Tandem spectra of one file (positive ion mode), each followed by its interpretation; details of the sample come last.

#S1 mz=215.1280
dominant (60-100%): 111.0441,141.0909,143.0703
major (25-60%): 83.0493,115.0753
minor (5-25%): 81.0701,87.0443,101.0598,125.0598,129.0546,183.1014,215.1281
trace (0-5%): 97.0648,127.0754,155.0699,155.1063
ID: Ion formula C11H19O4+; adduct and structure open. RT = 7.7 min.
Peaks: 81.0701 C6H9+; 83.0493 C5H7O+; 87.0443 C4H7O2+; 101.0598 C5H9O2+; 111.0441 C6H7O2+; 115.0753 C6H11O2+; 125.0598 C7H9O2+ loss of C4H10O2; 129.0546 C6H9O3+ loss of C5H10O; 141.0909 C8H13O2+ loss of C3H6O2; 143.0703 C7H11O3+ loss of C4H8O; 183.1014 C10H15O3+ loss of CH4O; 215.1281 C11H19O4+ precursor

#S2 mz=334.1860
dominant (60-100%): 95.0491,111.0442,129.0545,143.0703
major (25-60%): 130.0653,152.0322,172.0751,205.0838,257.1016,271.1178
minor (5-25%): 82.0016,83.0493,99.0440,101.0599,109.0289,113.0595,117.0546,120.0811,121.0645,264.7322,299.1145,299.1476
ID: Ion formula C15H28NO7+; adduct and structure open. RT = 7.7 min.
Peaks: 83.0493 C5H7O+; 95.0491 C6H7O+; 99.0440 C5H7O2+; 101.0599 C5H9O2+; 109.0289 C6H5O2+; 111.0442 C6H7O2+; 113.0595 C6H9O2+; 117.0546 C5H9O3+; 121.0645 C8H9O+; 129.0545 C6H9O3+; 143.0703 C7H11O3+; 172.0751 C11H10NO+; 257.1016 C12H17O6+ loss of C3H11NO; 271.1178 C13H19O6+ loss of C2H9NO; 299.1476 C15H23O6+ loss of H2O + NH3

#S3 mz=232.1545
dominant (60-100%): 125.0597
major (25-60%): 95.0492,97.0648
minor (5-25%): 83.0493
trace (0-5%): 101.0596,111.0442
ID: Ion formula C11H22NO4+; adduct and structure open. RT = 7.7 min.
Peaks: 83.0493 C5H7O+; 95.0492 C6H7O+; 97.0648 C6H9O+; 125.0597 C7H9O2+

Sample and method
Source: Serratia plymuthica
Instrument: Q-Exactive
Preparation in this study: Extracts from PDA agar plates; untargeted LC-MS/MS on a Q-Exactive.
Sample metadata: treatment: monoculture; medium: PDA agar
Data set: Fusarium - Serratia Interaction
MassIVE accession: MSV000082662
